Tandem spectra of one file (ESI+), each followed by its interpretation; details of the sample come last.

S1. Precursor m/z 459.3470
(95.0850; 19) [C7H11+] (107.0852; 21) [C8H11+] (109.1009; 20) [C8H13+] (119.0847; 27) [C9H11+] (121.1003; 22) [C9H13+] (123.1154; 10) [C9H15+] (133.1004; 17) [C10H13+] (135.1163; 16) [C10H15+] (145.1005; 26) [C11H13+] (147.1164; 28) [C11H15+] (149.1319; 15) [C11H17+] (159.1169; 21) [C12H15+] (161.1311; 27) [C12H17+] (163.1476; 19) [C12H19+] (173.1319; 30) [C13H17+] (175.1472; 31) [C13H19+] (177.1633; 34) [C13H21+] (185.1321; 13) [C14H17+] (187.1472; 99) [C14H19+] (188.1514; 14) (189.1633; 41) [C14H21+] (193.1583; 10) [C13H21O+] (199.1475; 11) [C15H19+] (201.1627; 44) [C15H21+] (202.1649; 9) (203.1789; 19) [C15H23+] (205.1583; 16) [C14H21O+] (219.1386; 15) (231.1380; 9) [C15H19O2+] (233.1531; 100) [C15H21O2+] (234.1563; 16) (247.1690; 29) [C16H23O2+] (395.3296; 14) [C28H43O+] (415.2834; 12) [C26H39O4+] (423.3255; 21) [C29H43O2+] (441.3364; 10) [C29H45O3+]
Call: C29H47O4+; most likely C29H46O4 as [M+H]+. No structure assigned. Likely class: Prenol lipids. Confidence 0.99. RT 401 s.

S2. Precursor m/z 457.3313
(95.0859; 22) [C7H11+] (105.0699; 15) [C8H9+] (107.0851; 30) [C8H11+] (109.1006; 28) [C8H13+] (119.0845; 27) [C9H11+] (121.1015; 28) [C9H13+] (133.1007; 28) [C10H13+] (135.1163; 28) [C10H15+] (145.1008; 25) [C11H13+] (147.1153; 27) [C11H15+] (149.0952; 100) [C10H13O+] (149.1318; 28) [C11H17+] (159.1153; 34) [C12H15+] (161.1319; 53) [C12H17+] (163.1465; 14) [C12H19+] (171.1165; 16) [C13H15+] (173.1315; 23) [C13H17+] (175.1463; 42) [C13H19+] (177.1638; 28) [C13H21+] (185.1320; 29) (187.1472; 50) [C14H19+] (189.1270; 14) [C13H17O+] (189.1627; 54) [C14H21+] (193.1580; 28) [C13H21O+] (199.1482; 26) (201.1629; 26) [C15H21+] (203.1408; 14) (203.1799; 27) (215.1765; 16) (217.1580; 22) [C15H21O+] (231.1367; 38) (233.1526; 40) (245.1524; 21) (411.3272; 34) (439.3191; 43) [C29H43O3+] (457.3292; 17) [C29H45O4+ precursor]
Call: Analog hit: 3-Hydroxy-11-ursen-28,13-olide | CC1CCC23CCC4(C)C5(C)CCC6C(C)(C)C(O)CCC6(C)C5C=CC4(OC2=O)C3C1C | [M+H]+ | delta +1.9793 | +O -CH2. Formula C29H44O4, [M+H]+. Treat the relationship as a lead only. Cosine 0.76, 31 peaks. RT 418 s.

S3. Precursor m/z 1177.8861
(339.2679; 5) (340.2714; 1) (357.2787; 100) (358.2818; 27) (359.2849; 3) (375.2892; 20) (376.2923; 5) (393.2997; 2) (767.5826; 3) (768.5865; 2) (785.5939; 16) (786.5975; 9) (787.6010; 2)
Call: Not annotated. RT 399 s.

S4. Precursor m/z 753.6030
(121.1018; 5) (135.1170; 10) [C10H15+] (147.1147; 4) (149.1316; 20) [C11H17+] (163.1468; 12) [C12H19+] (175.1493; 8) (177.1644; 12) (181.1213; 7) [C11H17O2+] (191.1840; 4) (195.1379; 8) [C12H19O2+] (203.1757; 4) (205.1940; 5) [C15H25+] (209.1515; 10) [C13H21O2+] (219.1736; 4) [C15H23O+] (223.1717; 7) (245.2275; 6) (249.1870; 11) (263.1972; 7) (303.2305; 6) [C20H31O2+] (319.2243; 21) [C20H31O3+] (320.2307; 6) (323.2716; 13) [C24H35+] (339.2692; 8) (341.2817; 16) [C24H37O+] (342.2883; 6) (357.2415; 5) [C23H33O3+] (357.2800; 54) (358.2806; 13) (359.2929; 100) [C24H39O2+] (360.2978; 30) (361.3061; 8) (375.2883; 11) [C24H39O3+] (376.2949; 4) (455.3067; 9) (457.2923; 11) [C28H41O5+] (479.2799; 5)
Call: Ion formula C48H81O6+; adduct and structure open. Likely class: Steroids and steroid derivatives. Confidence 1.00. RT 461 s.

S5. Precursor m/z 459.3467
(95.0854; 20) [C7H11+] (105.0686; 12) [C8H9+] (107.0846; 18) [C8H11+] (109.1003; 21) [C8H13+] (119.0842; 26) [C9H11+] (121.0997; 26) [C9H13+] (123.1163; 13) [C9H15+] (131.0854; 13) [C10H11+] (133.1000; 22) [C10H13+] (135.1158; 23) [C10H15+] (145.1005; 47) [C11H13+] (147.1162; 43) [C11H15+] (149.1317; 31) [C11H17+] (159.1156; 35) [C12H15+] (161.1319; 39) [C12H17+] (163.1475; 21) [C12H19+] (173.1319; 45) [C13H17+] (175.1470; 55) [C13H19+] (177.1629; 92) [C13H21+] (178.1662; 15) (185.1311; 15) [C14H17+] (187.1474; 100) [C14H19+] (188.1504; 17) (189.1631; 51) [C14H21+] (201.1629; 89) [C15H21+] (202.1672; 17) (203.1787; 32) [C15H23+] (205.1586; 19) [C14H21O+] (219.1374; 18) [C14H19O2+] (229.1942; 12) [C17H25+] (233.1534; 82) [C15H21O2+] (234.1564; 16) (247.1690; 80) [C16H23O2+] (248.1711; 15) (395.3310; 12) [C28H43O+] (423.3255; 28) [C29H43O2+]
Call: C29H47O4+; most likely C29H46O4 as [M+H]+. No structure assigned. Likely class: Prenol lipids. Confidence 0.99. RT 438 s.

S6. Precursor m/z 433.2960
(109.1017; 12) [C8H13+] (119.0854; 11) [C9H11+] (121.1007; 11) [C9H13+] (133.0993; 15) (135.1163; 10) [C10H15+] (145.1003; 49) [C11H13+] (147.1165; 29) [C11H15+] (149.1330; 30) (157.1024; 16) (159.1164; 21) [C12H15+] (161.1323; 23) [C12H17+] (163.1490; 10) (173.1337; 9) (175.1129; 14) (187.1482; 10) [C14H19+] (199.1475; 18) [C15H19+] (201.1634; 19) [C15H21+] (213.1628; 15) [C16H21+] (215.1787; 20) [C16H23+] (227.1789; 14) [C17H23+] (245.1541; 14) [C16H21O2+] (253.1950; 42) [C19H25+] (254.2008; 11) (255.2105; 27) [C19H27+] (271.2055; 59) [C19H27O+] (272.2098; 9) (273.2207; 23) (309.2577; 100) [C23H33+] (310.2597; 24) (319.2401; 9) [C24H31+] (337.2522; 36) [C24H33O+] (338.2551; 9) (355.2624; 55) [C24H35O2+] (356.2670; 15) (397.3099; 17) (413.3064; 13)
Call: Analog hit: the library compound | CC(C=CC(=O)O)C1CCC2C3CCC4CC(O)CCC4(C)C3CC(O)C12C | [M+H]+ | delta +42.0106 | +C2H2O. Formula C26H40O5, [M+H]+. The link is tentative. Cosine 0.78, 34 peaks. RT 438 s.

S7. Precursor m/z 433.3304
(107.0859; 5) [C8H11+] (109.1001; 7) [C8H13+] (113.0592; 5) [C6H9O2+] (121.0979; 6) (123.1173; 3) (133.1000; 3) (135.1158; 6) [C10H15+] (145.1000; 8) [C11H13+] (147.1165; 13) [C11H15+] (159.1157; 5) [C12H15+] (161.1323; 24) [C12H17+] (162.1351; 4) (173.1335; 7) (175.1487; 6) (185.1303; 4) (189.1655; 6) (201.1593; 4) (203.1751; 3) (215.1822; 6) (253.1916; 3) (255.2095; 100) [C19H27+] (256.2145; 13) (271.2034; 9) [C19H27O+] (272.2078; 4) (273.2206; 56) [C19H29O+] (274.2235; 20) (283.2405; 4) (355.1956; 3) (357.2810; 8) (415.3231; 14) (416.3294; 7) (430.3231; 8) (433.3265; 9) [C27H45O4+ precursor]
Call: C27H45O4+; most likely C27H44O4 as [M+H]+. No structure assigned. Confidence 0.96. RT 471 s.

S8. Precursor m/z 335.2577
(81.0701; 18) [C6H9+] (93.0695; 17) [C7H9+] (95.0853; 27) [C7H11+] (105.0685; 21) [C8H9+] (107.0844; 39) [C8H11+] (109.1016; 32) [C8H13+] (119.0848; 10) [C9H11+] (121.0994; 46) (123.1154; 19) [C9H15+] (131.0875; 9) (133.1025; 37) (135.1154; 35) [C10H15+] (145.1010; 20) [C11H13+] (147.1161; 34) [C11H15+] (149.1325; 100) [C11H17+] (159.1174; 27) (161.1319; 17) [C12H17+] (163.1483; 15) [C12H19+] (171.1157; 15) [C13H15+] (173.1298; 13) (175.1102; 11) [C12H15O+] (175.1467; 15) [C13H19+] (179.1070; 9) [C11H15O2+] (183.1131; 9) (185.1327; 11) (187.1496; 17) (189.1647; 12) (225.1617; 9) (229.1943; 8) [C17H25+] (231.2101; 9) [C17H27+] (255.2110; 27) [C19H27+] (257.2241; 20) [C19H29+] (275.2364; 22) [C19H31O+] (281.2285; 14) (299.2337; 24) [C21H31O+] (317.2449; 29) [C21H33O2+]
Call: Ion formula C21H35O3+; adduct and structure open. Confidence 1.00. RT 374 s.

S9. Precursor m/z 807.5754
(195.1391; 1) (339.2668; 1) (357.2786; 25) [C24H37O2+] (358.2818; 6) (413.2666; 10) (414.2702; 4) (415.1920; 1) (415.2819; 100) (416.2855; 28) (417.2881; 4) (433.2930; 17) (434.2967; 4) (608.4178; 1) (608.9232; 1)
Call: Ion formula C48H80NaO8+; adduct and structure open. Likely class: Steroids and steroid derivatives. Confidence 1.00. RT 404 s.

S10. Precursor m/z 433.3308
(93.0698; 3) (95.0851; 3) (107.0863; 6) (109.1018; 3) (113.0581; 4) (121.1010; 3) (133.1006; 6) [C10H13+] (135.1174; 7) (145.1006; 4) (147.1152; 8) [C11H15+] (149.1305; 4) (159.1159; 9) [C12H15+] (161.1312; 12) [C12H17+] (173.1333; 8) (187.1445; 3) (213.1630; 3) (215.1788; 5) [C16H23+] (253.1968; 4) (255.2097; 92) [C19H27+] (256.2131; 27) (271.2064; 9) (273.2214; 100) [C19H29O+] (274.2262; 21) (355.1986; 4) (357.2754; 8) [C24H37O2+] (405.2699; 3) (413.3073; 5) (415.3208; 16) [C27H43O3+] (416.3263; 6) (430.3177; 7) (433.3301; 13) [C27H45O4+ precursor]
Call: Ion formula C27H45O4+; adduct and structure open. Confidence 1.00. RT 469 s.

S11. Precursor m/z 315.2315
(79.0540; 25) [C6H7+] (81.0703; 37) [C6H9+] (91.0536; 48) [C7H7+] (93.0690; 38) [C7H9+] (95.0849; 48) [C7H11+] (105.0436; 13) (105.0700; 56) [C8H9+] (107.0849; 89) [C8H11+] (117.0700; 21) [C9H9+] (119.0852; 68) [C9H11+] (121.1003; 26) [C9H13+] (129.0689; 15) [C10H9+] (131.0847; 30) [C10H11+] (133.1006; 39) [C10H13+] (135.0807; 22) [C9H11O+] (135.1163; 28) [C10H15+] (143.0843; 26) [C11H11+] (145.1003; 54) [C11H13+] (147.1162; 59) [C11H15+] (149.1319; 52) [C11H17+] (153.0910; 26) [C9H13O2+] (157.1007; 32) [C12H13+] (158.1037; 12) (159.1165; 54) [C12H15+] (161.1319; 70) [C12H17+] (171.1159; 25) [C13H15+] (173.1311; 30) [C13H17+] (175.1471; 36) [C13H19+] (185.1304; 55) (187.1470; 16) [C14H19+] (189.1285; 21) (203.1419; 25) [C14H19O+] (253.1959; 13) (279.2095; 36) [C21H27+] (297.2196; 16) [C21H29O+] (315.2305; 100) [C21H31O2+ precursor]
Call: Ion formula C21H31O2+; adduct and structure open. Confidence 1.00. RT 439 s.
Candidates, with the chance of each: 16-Dehydropregnenolone, CC(=O)C1=CCC2C3CC=C4CC(O)CCC4(C)C3CCC12C as [M+H]+ 0.10; 5beta-dihydrodeoxycorticosterone, CC12CCC(=O)CC1CCC1C2CCC2(C)C(C(=O)CO)CCC12 as [M+H-H2O]+ 0.05; something else 0.85

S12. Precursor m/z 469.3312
(95.0862; 41) [C7H11+] (107.0845; 26) [C8H11+] (109.1008; 36) [C8H13+] (119.0854; 37) [C9H11+] (121.1001; 60) [C9H13+] (123.1158; 20) [C9H15+] (133.1000; 50) [C10H13+] (135.1162; 57) [C10H15+] (137.1317; 22) [C10H17+] (145.1008; 26) [C11H13+] (147.1176; 71) (149.1323; 55) [C11H17+] (159.1159; 47) [C12H15+] (161.1310; 68) [C12H17+] (163.1464; 32) [C12H19+] (173.1315; 89) [C13H17+] (174.1353; 22) (175.1471; 53) [C13H19+] (185.1299; 20) (187.1474; 100) [C14H19+] (188.1509; 18) (189.1637; 43) [C14H21+] (191.1443; 21) (191.1797; 92) [C14H23+] (203.1782; 73) [C15H23+] (205.1930; 27) [C15H25+] (215.1785; 20) (217.1942; 35) [C16H25+] (219.1367; 68) [C14H19O2+] (231.1377; 21) [C15H19O2+] (233.1519; 75) [C15H21O2+] (245.1584; 20) (265.1412; 35) (279.1594; 26) (339.2682; 18) (469.3315; 38) [C30H45O4+ precursor]
Call: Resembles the [M+H-H2O]+ spectrum of 3-O-acetyl-11-hydroxy-beta-boswellic acid (CC(=O)OC1CCC2(C)C(CCC3(C)C2C(O)C=C2C4C(C)C(C)CCC4(C)CCC23C)C1(C)C(=O)O, m/z 497.3625); the precursor differs by -C2H4. That gives C30H45O4+. Treat the relationship as a lead only. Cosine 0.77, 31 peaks. RT 379 s.

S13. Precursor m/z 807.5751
(357.2788; 15) [C24H37O2+] (358.2825; 5) (412.2765; 1) (413.2653; 8) (414.2697; 2) (415.2817; 100) (416.2852; 28) (417.2887; 4) (433.2928; 16) (434.2955; 4) (449.2574; 2) (608.4221; 3) (608.9240; 3) (609.4244; 1) (805.5242; 2)
Call: Ion formula C48H80NaO8+; adduct and structure open. Likely class: Steroids and steroid derivatives. Confidence 1.00. RT 409 s.

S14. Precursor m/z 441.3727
(95.0854; 67) [C7H11+] (105.0695; 25) [C8H9+] (107.0843; 35) [C8H11+] (109.1007; 59) [C8H13+] (119.0854; 43) [C9H11+] (121.1006; 54) [C9H13+] (123.1178; 30) (133.1003; 50) [C10H13+] (135.1164; 59) [C10H15+] (137.1310; 19) [C10H17+] (145.1002; 25) [C11H13+] (147.1166; 61) [C11H15+] (149.1325; 60) [C11H17+] (159.1165; 35) [C12H15+] (161.1321; 69) [C12H17+] (163.1481; 100) [C12H19+] (173.1321; 33) [C13H17+] (175.1480; 73) [C13H19+] (177.1641; 32) [C13H21+] (187.1466; 32) [C14H19+] (189.1629; 55) [C14H21+] (191.1783; 26) [C14H23+] (201.1626; 35) [C15H21+] (203.1785; 69) [C15H23+] (207.1718; 15) (215.1781; 59) [C16H23+] (217.1936; 24) [C16H25+] (219.1744; 28) [C15H23O+] (221.1893; 24) [C15H25O+] (229.1939; 71) [C17H25+] (233.1885; 16) [C16H25O+] (247.2054; 31) [C17H27O+] (269.2254; 20) [C20H29+] (423.3646; 47) (424.3669; 16) (441.3718; 18) [C30H49O2+ precursor]
Call: C30H48O2, seen as [M+H]+. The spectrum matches Soyaspongenol C, CC1(C)C=CC2(C)CCC3(C)C(=CCC4C5(C)CCC(O)C(C)(CO)C5CCC43C)C2C1 (MSI level 2). Class: Prenol lipids. RT 470 s.

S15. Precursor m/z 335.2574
(79.0544; 10) [C6H7+] (81.0684; 17) (91.0536; 14) [C7H7+] (93.0690; 23) [C7H9+] (95.0858; 44) [C7H11+] (97.0633; 10) [C6H9O+] (105.0698; 23) [C8H9+] (107.0854; 64) [C8H11+] (109.1008; 39) [C8H13+] (119.0858; 14) [C9H11+] (121.1005; 45) [C9H13+] (123.1165; 14) [C9H15+] (131.0846; 13) [C10H11+] (133.0999; 36) [C10H13+] (135.1148; 46) (145.0982; 17) (147.1161; 59) [C11H15+] (149.1317; 100) [C11H17+] (151.1138; 10) (157.1019; 11) (159.1161; 32) [C12H15+] (161.1315; 22) [C12H17+] (163.1466; 14) [C12H19+] (173.1323; 19) [C13H17+] (175.1500; 19) (177.1614; 13) (187.1473; 20) [C14H19+] (189.1652; 18) (197.1335; 13) (201.1639; 11) [C15H21+] (255.2109; 15) [C19H27+] (257.2239; 25) [C19H29+] (275.2361; 22) [C19H31O+] (281.2244; 13) [C21H29+] (299.2359; 18) [C21H31O+] (317.2463; 30) [C21H33O2+]
Call: Ion formula C21H35O3+; adduct and structure open. Likely class: Steroids and steroid derivatives. Confidence 1.00. RT 375 s.

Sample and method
Organism: Rattus norvegicus
MS platform: impact
Method: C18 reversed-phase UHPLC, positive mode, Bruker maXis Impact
Material: cecal content
Tags: GNPS, Metabolomics
MassIVE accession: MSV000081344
